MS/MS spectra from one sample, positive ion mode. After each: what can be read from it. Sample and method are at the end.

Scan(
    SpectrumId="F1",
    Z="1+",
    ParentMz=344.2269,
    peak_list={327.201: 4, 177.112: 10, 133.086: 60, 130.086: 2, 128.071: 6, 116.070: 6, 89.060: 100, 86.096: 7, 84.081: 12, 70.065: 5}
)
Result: Best structure, with high confidence: heptaethylene glycol, OCCOCCOCCOCCOCCOCCOCCO (C14H30O8, [M+NH4]+). Likely class: Organooxygen compounds. Eluted at 2.9 min.
Fragment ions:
  177.112 C8H17O4+ (*CCOCCOCCOCCO)
  133.086 C6H13O3+ (*CCOCCOCCO)
  89.060 C4H9O2+ (*CCOCCO)
Possible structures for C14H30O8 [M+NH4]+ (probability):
  0.93 heptaethylene glycol, OCCOCCOCCOCCOCCOCCOCCO
  0.07 other

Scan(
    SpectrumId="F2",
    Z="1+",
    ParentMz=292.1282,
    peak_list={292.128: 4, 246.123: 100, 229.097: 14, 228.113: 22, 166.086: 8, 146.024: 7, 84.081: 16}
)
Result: Likely formula C14H17N3O4 ([M+H]+, ion C14H18N3O4+). Eluted at 2.9 min.
Fragment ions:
  292.128 C14H18N3O4+ (precursor)
  246.123 C13H16N3O2+ loss of CH2O2
  229.097 C13H13N2O2+ loss of CH5NO2
  228.113 C13H14N3O+ loss of CH2O2 + H2O
  166.086 C9H12NO2+
  84.081 C5H10N+

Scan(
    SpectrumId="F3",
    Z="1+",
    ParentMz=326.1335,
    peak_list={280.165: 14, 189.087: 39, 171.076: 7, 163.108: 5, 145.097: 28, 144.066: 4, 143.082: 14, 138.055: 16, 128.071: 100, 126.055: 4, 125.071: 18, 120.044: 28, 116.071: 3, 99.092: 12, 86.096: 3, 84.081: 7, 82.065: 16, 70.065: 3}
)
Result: Likely formula C14H19N3O6 ([M+H]+, ion C14H20N3O6+). Eluted at 2.9 min.
Fragment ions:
  189.087 C7H13N2O4+
  171.076 C7H11N2O3+
  163.108 C6H15N2O3+
  145.097 C6H13N2O2+
  143.082 C6H11N2O2+
  138.055 C7H8NO2+
  128.071 C6H10NO2+
  125.071 C6H9N2O+
  120.044 C7H6NO+
  99.092 C5H11N2+
  84.081 C5H10N+
  82.065 C5H8N+

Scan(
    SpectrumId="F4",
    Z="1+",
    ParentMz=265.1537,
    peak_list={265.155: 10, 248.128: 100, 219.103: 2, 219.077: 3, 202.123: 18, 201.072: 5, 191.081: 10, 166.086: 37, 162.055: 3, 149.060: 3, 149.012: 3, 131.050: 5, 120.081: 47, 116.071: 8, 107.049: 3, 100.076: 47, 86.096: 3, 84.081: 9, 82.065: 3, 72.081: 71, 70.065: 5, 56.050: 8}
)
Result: Ion formula C14H21N2O3+; adduct and structure open. Likely class: Carboxylic acids and derivatives. Eluted at 2.9 min.
Fragment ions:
  265.155 C14H21N2O3+ (precursor)
  248.128 C14H18NO3+ loss of NH3
  202.123 C13H16NO+ loss of CH5NO2
  191.081 C10H11N2O2+ loss of C4H10O
  166.086 C9H12NO2+ loss of C5H9NO
  131.050 C9H7O+
  120.081 C8H10N+
  116.071 C5H10NO2+
  100.076 C5H10NO+
  84.081 C5H10N+
  72.081 C4H10N+
  70.065 C4H8N+
  56.050 C3H6N+

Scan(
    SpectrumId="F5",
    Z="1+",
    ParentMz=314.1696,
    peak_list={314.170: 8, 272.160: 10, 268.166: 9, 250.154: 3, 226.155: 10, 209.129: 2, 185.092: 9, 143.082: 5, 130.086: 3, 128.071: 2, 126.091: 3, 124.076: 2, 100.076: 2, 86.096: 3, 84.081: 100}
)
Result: Ion formula C14H24N3O5+; adduct and structure open. Likely class: Carboxylic acids and derivatives. Eluted at 3.0 min.
Fragment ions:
  314.170 C14H24N3O5+ (precursor)
  272.160 C12H22N3O4+ loss of C2H2O
  268.166 C13H22N3O3+ loss of CH2O2
  226.155 C11H20N3O2+ loss of C3H4O3
  185.092 C8H13N2O3+
  143.082 C6H11N2O2+
  84.081 C5H10N+

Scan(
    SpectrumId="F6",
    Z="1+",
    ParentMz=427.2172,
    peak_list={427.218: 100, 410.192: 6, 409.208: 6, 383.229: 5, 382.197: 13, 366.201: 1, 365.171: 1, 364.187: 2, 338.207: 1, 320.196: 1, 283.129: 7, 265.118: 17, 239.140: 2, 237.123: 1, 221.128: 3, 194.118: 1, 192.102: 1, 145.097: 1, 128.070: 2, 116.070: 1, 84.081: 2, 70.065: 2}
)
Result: Likely formula C19H30N4O7 ([M+H]+, ion C19H31N4O7+). Eluted at 3.0 min.
Fragment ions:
  427.218 C19H31N4O7+ (precursor)
  410.192 C19H28N3O7+ loss of NH3
  409.208 C19H29N4O6+ loss of H2O
  383.229 C18H31N4O5+ loss of CO2
  382.197 C18H28N3O6+ loss of CH3NO
  366.201 C18H28N3O5+ loss of CH3NO2
  365.171 C18H25N2O6+ loss of CH6N2O
  364.187 C18H26N3O5+ loss of CH5NO2
  338.207 C17H28N3O4+ loss of C2H3NO3
  320.196 C17H26N3O3+
  283.129 C13H19N2O5+
  265.118 C13H17N2O4+
  239.140 C12H19N2O3+
  237.123 C12H17N2O3+
  221.128 C12H17N2O2+
  194.118 C11H16NO2+
  192.102 C11H14NO2+
  145.097 C6H13N2O2+
  128.070 C6H10NO2+
  116.070 C5H10NO2+
  84.081 C5H10N+
  70.065 C4H8N+

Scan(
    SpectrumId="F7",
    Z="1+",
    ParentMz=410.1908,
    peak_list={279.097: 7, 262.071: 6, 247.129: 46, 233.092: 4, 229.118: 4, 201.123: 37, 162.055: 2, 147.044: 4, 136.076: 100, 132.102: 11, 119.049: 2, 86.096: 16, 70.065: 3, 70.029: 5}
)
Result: Ion formula C19H28N3O7+; adduct and structure open. Eluted at 3.0 min.
Fragment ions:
  279.097 C13H15N2O5+
  262.071 C13H12NO5+
  247.129 C10H19N2O5+
  233.092 C12H13N2O3+
  201.123 C9H17N2O3+
  136.076 C8H10NO+
  132.102 C6H14NO2+
  86.096 C5H12N+
  70.029 C3H4NO+

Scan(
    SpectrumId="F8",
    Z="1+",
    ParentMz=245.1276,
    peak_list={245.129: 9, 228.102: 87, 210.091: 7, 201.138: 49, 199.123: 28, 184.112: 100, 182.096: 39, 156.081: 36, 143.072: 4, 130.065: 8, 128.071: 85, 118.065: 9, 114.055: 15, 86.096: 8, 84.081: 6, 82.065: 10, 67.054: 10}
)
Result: Ion formula C14H17N2O2+; adduct and structure open. Likely class: Carboxylic acids and derivatives. Eluted at 3.0 min.
Fragment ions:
  245.129 C14H17N2O2+ (precursor)
  228.102 C14H14NO2+ loss of NH3
  210.091 C14H12NO+ loss of H2O + NH3
  201.138 C13H17N2+ loss of CO2
  199.123 C13H15N2+ loss of CH2O2
  184.112 C13H14N+ loss of CH3NO2
  182.096 C13H12N+ loss of CH5NO2
  156.081 C11H10N+ loss of C3H7NO2
  130.065 C9H8N+
  128.071 C6H10NO2+
  118.065 C8H8N+
  114.055 C5H8NO2+
  86.096 C5H12N+
  84.081 C5H10N+
  82.065 C5H8N+
  67.054 C5H7+

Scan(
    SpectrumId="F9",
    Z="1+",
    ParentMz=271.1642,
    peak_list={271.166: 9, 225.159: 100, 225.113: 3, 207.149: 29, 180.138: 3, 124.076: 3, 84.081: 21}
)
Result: Ion formula probably C13H23N2O4+. Likely class: Carboxylic acids and derivatives. Eluted at 3.1 min.
Fragment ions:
  271.166 C13H23N2O4+ (precursor)
  225.159 C12H21N2O2+ loss of CH2O2
  207.149 C12H19N2O+ loss of CH2O2 + H2O
  84.081 C5H10N+
Possible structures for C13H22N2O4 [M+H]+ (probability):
  0.26 3-methyl-2-[(7-oxoazepane-2-carbonyl)amino]pentanoic acid, CCC(C)C(NC(=O)C1CCCCC(=O)N1)C(=O)O
  0.07 4-methyl-2-[(7-oxoazepane-2-carbonyl)amino]pentanoic acid, CC(C)CC(NC(=O)C1CCCCC(=O)N1)C(=O)O
  0.04 2-amino-3-(4-heptyl-3-oxo-1,2-oxazol-5-yl)propanoic acid, CCCCCCCc1c(CC(N)C(=O)O)o[nH]c1=O
  0.63 other

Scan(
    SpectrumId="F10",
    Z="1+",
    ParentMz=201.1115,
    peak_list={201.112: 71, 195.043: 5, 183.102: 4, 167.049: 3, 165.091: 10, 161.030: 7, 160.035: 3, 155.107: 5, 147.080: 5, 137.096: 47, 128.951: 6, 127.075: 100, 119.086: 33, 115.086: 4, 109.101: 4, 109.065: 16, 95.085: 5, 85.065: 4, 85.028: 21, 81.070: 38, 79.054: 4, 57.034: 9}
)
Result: Ion formula C10H17O4+; adduct and structure open. Eluted at 3.1 min.
Fragment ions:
  201.112 C10H17O4+ (precursor)
  165.091 C10H13O2+ loss of 2 H2O
  155.107 C9H15O2+ loss of CH2O2
  147.080 C10H11O+ loss of 3 H2O
  137.096 C9H13O+ loss of CH2O2 + H2O
  127.075 C7H11O2+ loss of C3H6O2
  119.086 C9H11+ loss of CH6O4
  109.065 C7H9O+ loss of C3H8O3
  95.085 C7H11+
  85.065 C5H9O+
  85.028 C4H5O2+
  81.070 C6H9+
  79.054 C6H7+
  57.034 C3H5O+

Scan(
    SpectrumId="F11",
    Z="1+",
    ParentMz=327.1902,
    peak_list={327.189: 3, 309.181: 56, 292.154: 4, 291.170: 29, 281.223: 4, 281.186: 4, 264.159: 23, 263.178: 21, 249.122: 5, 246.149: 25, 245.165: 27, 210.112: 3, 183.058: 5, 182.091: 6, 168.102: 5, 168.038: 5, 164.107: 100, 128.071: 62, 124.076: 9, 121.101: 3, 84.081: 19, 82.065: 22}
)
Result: Likely formula C16H26N2O5 ([M+H]+, ion C16H27N2O5+). Eluted at 3.1 min.
Fragment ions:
  327.189 C16H27N2O5+ (precursor)
  309.181 C16H25N2O4+ loss of H2O
  292.154 C16H22NO4+ loss of H2O + NH3
  291.170 C16H23N2O3+ loss of 2 H2O
  264.159 C15H22NO3+ loss of CH5NO2
  246.149 C15H20NO2+ loss of CH7NO3
  245.165 C15H21N2O+ loss of CH6O4
  168.102 C9H14NO2+
  164.107 C10H14NO+
  128.071 C6H10NO2+
  124.076 C7H10NO+
  84.081 C5H10N+
  82.065 C5H8N+
Possible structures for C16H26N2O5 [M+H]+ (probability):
  0.10 CC(=NCC(O)CCC(N)C(=O)O)C1=C(O)CC(C)(C)CC1=O (in silico)
  0.03 CC(=NCCCCC(N)C(=O)O)C1=C(O)C(O)C(C)(C)CC1=O (in silico)
  0.87 other

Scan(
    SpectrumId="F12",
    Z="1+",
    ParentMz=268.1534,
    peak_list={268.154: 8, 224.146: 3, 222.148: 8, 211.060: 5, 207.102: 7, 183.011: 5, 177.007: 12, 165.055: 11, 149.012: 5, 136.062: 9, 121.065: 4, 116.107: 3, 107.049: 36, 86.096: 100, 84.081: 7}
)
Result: Ion formula C14H22NO4+; adduct and structure open. Eluted at 3.2 min.
Fragment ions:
  268.154 C14H22NO4+ (precursor)
  222.148 C13H20NO2+ loss of CH2O2
  207.102 C12H15O3+ loss of C2H7NO
  165.055 C9H9O3+
  121.065 C8H9O+
  107.049 C7H7O+
  86.096 C5H12N+
  84.081 C5H10N+

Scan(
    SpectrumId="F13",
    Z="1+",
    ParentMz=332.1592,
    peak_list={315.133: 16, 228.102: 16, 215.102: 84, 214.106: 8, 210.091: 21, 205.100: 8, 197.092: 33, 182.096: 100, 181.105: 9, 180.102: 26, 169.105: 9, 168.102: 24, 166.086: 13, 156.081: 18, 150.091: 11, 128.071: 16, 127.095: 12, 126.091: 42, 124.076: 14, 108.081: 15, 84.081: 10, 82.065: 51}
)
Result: Ion formula probably C17H22N3O4+. Eluted at 3.2 min.
Fragment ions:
  315.133 C17H19N2O4+ loss of NH3
  228.102 C14H14NO2+
  215.102 C9H15N2O4+
  214.106 C10H16NO4+
  210.091 C14H12NO+
  205.100 C16H13+
  197.092 C9H13N2O3+
  182.096 C13H12N+
  180.102 C10H14NO2+
  168.102 C9H14NO2+
  166.086 C9H12NO2+
  156.081 C11H10N+
  150.091 C9H12NO+
  128.071 C6H10NO2+
  126.091 C7H12NO+
  124.076 C7H10NO+
  108.081 C7H10N+
  84.081 C5H10N+
  82.065 C5H8N+

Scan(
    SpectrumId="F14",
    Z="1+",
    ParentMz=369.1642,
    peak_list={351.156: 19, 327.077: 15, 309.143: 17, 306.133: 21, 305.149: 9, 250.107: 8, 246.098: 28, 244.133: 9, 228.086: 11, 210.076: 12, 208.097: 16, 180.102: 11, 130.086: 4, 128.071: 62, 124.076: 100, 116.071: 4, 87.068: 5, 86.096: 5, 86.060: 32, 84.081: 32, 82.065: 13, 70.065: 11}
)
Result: Ion formula probably C17H25N2O7+. Eluted at 3.2 min.
Fragment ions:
  351.156 C17H23N2O6+ loss of H2O
  309.143 C15H21N2O5+ loss of C2H4O2
  306.133 C16H20NO5+ loss of CH5NO2
  305.149 C16H21N2O4+ loss of CH2O2 + H2O
  250.107 C13H16NO4+
  246.098 C10H16NO6+
  244.133 C15H18NO2+
  228.086 C10H14NO5+
  210.076 C10H12NO4+
  208.097 C11H14NO3+
  180.102 C10H14NO2+
  130.086 C6H12NO2+
  128.071 C6H10NO2+
  124.076 C7H10NO+
  116.071 C5H10NO2+
  86.096 C5H12N+
  86.060 C4H8NO+
  84.081 C5H10N+
  82.065 C5H8N+
  70.065 C4H8N+

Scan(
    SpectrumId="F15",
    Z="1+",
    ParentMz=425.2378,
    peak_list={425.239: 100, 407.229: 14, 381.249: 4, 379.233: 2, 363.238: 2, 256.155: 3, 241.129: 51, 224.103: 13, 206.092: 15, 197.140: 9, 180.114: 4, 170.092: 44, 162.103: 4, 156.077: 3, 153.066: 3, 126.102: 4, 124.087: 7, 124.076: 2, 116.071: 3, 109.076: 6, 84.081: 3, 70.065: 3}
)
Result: Likely formula C20H32N4O6 ([M+H]+, ion C20H33N4O6+). Likely class: Peptidomimetics. Eluted at 3.2 min.
Fragment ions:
  425.239 C20H33N4O6+ (precursor)
  407.229 C20H31N4O5+ loss of H2O
  381.249 C19H33N4O4+ loss of CO2
  379.233 C19H31N4O4+ loss of CH2O2
  256.155 C13H22NO4+
  241.129 C10H17N4O3+
  224.103 C10H14N3O3+
  206.092 C10H12N3O2+
  197.140 C9H17N4O+
  170.092 C7H12N3O2+
  162.103 C9H12N3+
  156.077 C6H10N3O2+
  153.066 C7H9N2O2+
  126.102 C6H12N3+
  124.087 C6H10N3+
  124.076 C7H10NO+
  116.071 C5H10NO2+
  109.076 C6H9N2+
  84.081 C5H10N+
  70.065 C4H8N+
Possible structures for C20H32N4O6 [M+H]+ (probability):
  0.23 Cn1cncc1CC(NC(=O)CCNC(=O)CCCCCCCCC(=O)O)C(=O)O (in silico)
  0.77 other

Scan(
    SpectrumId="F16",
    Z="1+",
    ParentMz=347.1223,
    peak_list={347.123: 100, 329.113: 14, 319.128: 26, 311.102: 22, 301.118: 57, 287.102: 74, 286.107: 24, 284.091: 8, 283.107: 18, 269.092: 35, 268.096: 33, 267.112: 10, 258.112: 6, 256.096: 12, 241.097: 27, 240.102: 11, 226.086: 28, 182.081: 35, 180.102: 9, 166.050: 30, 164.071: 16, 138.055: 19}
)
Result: Likely formula C17H18N2O6 ([M+H]+, ion C17H19N2O6+). Eluted at 3.2 min.
Fragment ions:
  347.123 C17H19N2O6+ (precursor)
  329.113 C17H17N2O5+ loss of H2O
  319.128 C16H19N2O5+ loss of CO
  311.102 C17H15N2O4+ loss of 2 H2O
  301.118 C16H17N2O4+ loss of CH2O2
  287.102 C15H15N2O4+ loss of C2H4O2
  286.107 C16H16NO4+ loss of CH3NO2
  284.091 C16H14NO4+ loss of CH5NO2
  283.107 C16H15N2O3+ loss of CH2O2 + H2O
  269.092 C15H13N2O3+ loss of C2H6O3
  268.096 C16H14NO3+ loss of CH5NO3
  267.112 C16H15N2O2+ loss of CH4O4
  258.112 C15H16NO3+ loss of C2H3NO3
  256.096 C15H14NO3+ loss of C2H5NO3
  241.097 C14H13N2O2+
  240.102 C15H14NO2+
  226.086 C14H12NO2+
  182.081 C9H12NO3+
  180.102 C10H14NO2+
  166.050 C8H8NO3+
  164.071 C9H10NO2+
  138.055 C7H8NO2+

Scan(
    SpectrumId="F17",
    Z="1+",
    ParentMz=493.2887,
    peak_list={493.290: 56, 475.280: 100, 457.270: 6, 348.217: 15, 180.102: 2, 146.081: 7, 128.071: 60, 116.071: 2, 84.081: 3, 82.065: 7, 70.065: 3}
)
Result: Ion formula probably C26H41N2O7+. Likely class: Carboxylic acids and derivatives. Eluted at 3.2 min.
Fragment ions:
  493.290 C26H41N2O7+ (precursor)
  475.280 C26H39N2O6+ loss of H2O
  457.270 C26H37N2O5+ loss of 2 H2O
  348.217 C20H30NO4+
  146.081 C6H12NO3+
  128.071 C6H10NO2+
  82.065 C5H8N+

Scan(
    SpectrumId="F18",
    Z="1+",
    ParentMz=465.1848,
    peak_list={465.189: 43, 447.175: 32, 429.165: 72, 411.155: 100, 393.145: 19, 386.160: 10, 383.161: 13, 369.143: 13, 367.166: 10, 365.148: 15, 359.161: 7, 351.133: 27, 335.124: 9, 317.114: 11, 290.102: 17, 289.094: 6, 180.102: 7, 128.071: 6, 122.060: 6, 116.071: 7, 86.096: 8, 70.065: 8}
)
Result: Ion formula probably C22H29N2O9+. Eluted at 3.2 min.
Fragment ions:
  465.189 C22H29N2O9+ (precursor)
  447.175 C22H27N2O8+ loss of H2O
  429.165 C22H25N2O7+ loss of 2 H2O
  411.155 C22H23N2O6+ loss of 3 H2O
  393.145 C22H21N2O5+ loss of H8O4
  386.160 C21H24NO6+ loss of CH5NO3
  383.161 C21H23N2O5+ loss of CH6O4
  369.143 C20H21N2O5+ loss of C2H8O4
  367.166 C21H23N2O4+ loss of CH6O5
  365.148 C21H21N2O4+
  359.161 C19H23N2O5+
  351.133 C20H19N2O4+
  335.124 C16H19N2O6+
  317.114 C16H17N2O5+
  290.102 C15H16NO5+
  180.102 C10H14NO2+
  128.071 C6H10NO2+
  122.060 C7H8NO+
  116.071 C5H10NO2+
  86.096 C5H12N+
  70.065 C4H8N+

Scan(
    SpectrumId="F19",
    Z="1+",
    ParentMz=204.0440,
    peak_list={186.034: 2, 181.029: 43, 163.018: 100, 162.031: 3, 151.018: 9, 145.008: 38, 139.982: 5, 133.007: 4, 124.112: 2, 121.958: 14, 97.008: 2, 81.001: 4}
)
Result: Ion formula C14H6NO+; adduct and structure open. Possibly formed in the source. Eluted at 3.2 min.

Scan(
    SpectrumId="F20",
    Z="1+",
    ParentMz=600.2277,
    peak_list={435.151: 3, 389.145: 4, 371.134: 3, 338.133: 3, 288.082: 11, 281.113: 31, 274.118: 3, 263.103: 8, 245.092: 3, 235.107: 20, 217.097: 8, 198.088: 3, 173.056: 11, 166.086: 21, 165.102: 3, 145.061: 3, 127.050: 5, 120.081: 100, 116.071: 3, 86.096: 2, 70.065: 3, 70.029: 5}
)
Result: Likely formula C28H33N5O10 ([M+H]+, ion C28H34N5O10+). Likely class: Polypeptides. Eluted at 3.3 min.
Fragment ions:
  288.082 C10H14N3O7+
  281.113 C13H17N2O5+
  263.103 C13H15N2O4+
  235.107 C12H15N2O3+
  217.097 C12H13N2O2+
  173.056 C6H9N2O4+
  166.086 C9H12NO2+
  127.050 C5H7N2O2+
  120.081 C8H10N+
  70.029 C3H4NO+
Possible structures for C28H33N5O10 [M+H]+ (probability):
  0.20 NC(Cc1ccccc1)C(=O)NC(CC(=O)O)C(=O)NCC(=O)NC(CC(=O)O)C(=O)NC(Cc1ccccc1)C(=O)O (in silico)
  0.80 other

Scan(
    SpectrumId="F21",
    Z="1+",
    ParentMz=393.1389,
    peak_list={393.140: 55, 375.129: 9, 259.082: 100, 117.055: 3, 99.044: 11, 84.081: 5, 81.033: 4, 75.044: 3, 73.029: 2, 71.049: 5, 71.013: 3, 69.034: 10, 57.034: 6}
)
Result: Likely formula C17H20N4O7 ([M+H]+, ion C17H21N4O7+). Likely class: Pteridines and derivatives. Eluted at 3.3 min.
Fragment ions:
  393.140 C17H21N4O7+ (precursor)
  375.129 C17H19N4O6+ loss of H2O
  259.082 C12H11N4O3+
  99.044 C5H7O2+
  84.081 C5H10N+
  81.033 C5H5O+
  71.049 C4H7O+
  69.034 C4H5O+
  57.034 C3H5O+
Possible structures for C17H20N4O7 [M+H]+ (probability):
  0.19 Cc1cc2nc3c(=O)[nH]c(=O)nc-3n(CC(O)C(O)C(O)CO)c2cc1CO
  0.16 Riboflavol, Cc1cc2nc3c(=O)n(O)c(=O)nc-3n(CC(O)C(O)C(O)CO)c2cc1C
  0.09 Cc1cc2c(nc3c(=O)[nH]c(=O)nc-3n2CC(O)C(O)C(O)CO)c(O)c1C (in silico)
  0.05 Cc1cc2c(cc1C)[n+]([O-])c1c(=O)[nH]c(=O)nc-1n2CC(O)C(O)C(O)CO
  0.04 Cc1cc2nc3c(=O)[nH]c(=O)nc-3n(CC(O)C(O)C(O)CO)c2c(O)c1C (in silico)
  0.47 other

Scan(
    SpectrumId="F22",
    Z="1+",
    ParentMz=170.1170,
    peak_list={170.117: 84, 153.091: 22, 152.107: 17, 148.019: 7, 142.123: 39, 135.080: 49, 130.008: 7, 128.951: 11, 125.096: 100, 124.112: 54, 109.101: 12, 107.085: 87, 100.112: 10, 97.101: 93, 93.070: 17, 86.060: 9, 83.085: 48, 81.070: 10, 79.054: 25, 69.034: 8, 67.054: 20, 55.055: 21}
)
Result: Ion formula C9H16NO2+; adduct and structure open. Eluted at 3.3 min.
Fragment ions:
  170.117 C9H16NO2+ (precursor)
  153.091 C9H13O2+ loss of NH3
  152.107 C9H14NO+ loss of H2O
  142.123 C8H16NO+ loss of CO
  135.080 C9H11O+ loss of H2O + NH3
  125.096 C8H13O+ loss of CH3NO
  124.112 C8H14N+ loss of CH2O2
  109.101 C8H13+ loss of CH3NO2
  107.085 C8H11+ loss of CH5NO2
  100.112 C6H14N+ loss of C3H2O2
  97.101 C7H13+ loss of C2H3NO2
  93.070 C7H9+ loss of C2H7NO2
  86.060 C4H8NO+ loss of C5H8O
  83.085 C6H11+ loss of C3H5NO2
  81.070 C6H9+ loss of C3H7NO2
  79.054 C6H7+ loss of C3H9NO2
  69.034 C4H5O+
  67.054 C5H7+
  55.055 C4H7+

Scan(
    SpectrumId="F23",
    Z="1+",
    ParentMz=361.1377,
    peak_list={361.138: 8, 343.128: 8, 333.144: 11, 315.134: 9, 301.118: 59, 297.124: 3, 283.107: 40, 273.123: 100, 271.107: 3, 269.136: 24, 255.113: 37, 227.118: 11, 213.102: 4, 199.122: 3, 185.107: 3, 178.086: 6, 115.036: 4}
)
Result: Likely formula C18H20N2O6 ([M+H]+, ion C18H21N2O6+). Eluted at 3.3 min.
Fragment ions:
  361.138 C18H21N2O6+ (precursor)
  343.128 C18H19N2O5+ loss of H2O
  333.144 C17H21N2O5+ loss of CO
  315.134 C17H19N2O4+ loss of CH2O2
  301.118 C16H17N2O4+ loss of C2H4O2
  283.107 C16H15N2O3+ loss of C2H6O3
  273.123 C15H17N2O3+ loss of C3H4O3
  255.113 C15H15N2O2+
  227.118 C14H15N2O+
  178.086 C10H12NO2+
Possible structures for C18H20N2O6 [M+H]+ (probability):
  0.09 CC1=C(CCC(=O)O)C(=Cc2[nH]c(C=O)c(C)c2CCC(=O)O)NC1=O (in silico)
  0.03 Cc1c(-c2[nH]c(C=O)c(CCC(=O)O)c2C)[nH]c(C=O)c1CCC(=O)O (in silico)
  0.03 Cc1c(C=O)[nH]c(-c2[nH]c(C=O)c(C)c2CCC(=O)O)c1CCC(=O)O (in silico)
  0.85 other

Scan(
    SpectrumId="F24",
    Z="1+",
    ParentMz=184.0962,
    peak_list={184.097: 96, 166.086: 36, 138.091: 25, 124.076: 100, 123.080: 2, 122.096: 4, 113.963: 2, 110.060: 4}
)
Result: Likely formula C9H13NO3 ([M+H]+, ion C9H14NO3+). Eluted at 3.3 min.
Fragment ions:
  184.097 C9H14NO3+ (precursor)
  166.086 C9H12NO2+ loss of H2O
  138.091 C8H12NO+ loss of CH2O2
  124.076 C7H10NO+ loss of C2H4O2
  122.096 C8H12N+ loss of CH2O3
  110.060 C6H8NO+ loss of C3H6O2
Possible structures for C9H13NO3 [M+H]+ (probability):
  0.07 CC1(C)OC(=O)C2C(=O)NCCC21
  0.04 O=C(O)CC12CCCN1C(=O)CC2 (in silico)
  0.89 other

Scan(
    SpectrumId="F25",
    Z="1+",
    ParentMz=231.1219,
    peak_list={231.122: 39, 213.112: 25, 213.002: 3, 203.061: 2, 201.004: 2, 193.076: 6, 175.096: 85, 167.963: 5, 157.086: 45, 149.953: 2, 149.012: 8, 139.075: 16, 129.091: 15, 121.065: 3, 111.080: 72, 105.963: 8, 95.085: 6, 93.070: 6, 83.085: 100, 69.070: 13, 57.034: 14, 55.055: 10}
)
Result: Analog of Suberyl glycine (O=C(O)CCCCCCC(=O)NCC(=O)O); mass difference -0.9952, +CH -N. Formula C11H18O5, [M+H]+. Treat the relationship as a lead only. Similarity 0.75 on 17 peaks. Eluted at 3.3 min.
Fragment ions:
  231.122 C11H19O5+ (precursor)
  213.112 C11H17O4+ loss of H2O
  175.096 C8H15O4+ loss of C3H4O
  157.086 C8H13O3+ loss of C3H6O2
  139.075 C8H11O2+ loss of C3H8O3
  129.091 C7H13O2+
  121.065 C8H9O+
  111.080 C7H11O+
  95.085 C7H11+
  93.070 C7H9+
  83.085 C6H11+
  69.070 C5H9+
  55.055 C4H7+

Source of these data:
Species: Panthera leo
Mass spectrometer: Q Exactive
Run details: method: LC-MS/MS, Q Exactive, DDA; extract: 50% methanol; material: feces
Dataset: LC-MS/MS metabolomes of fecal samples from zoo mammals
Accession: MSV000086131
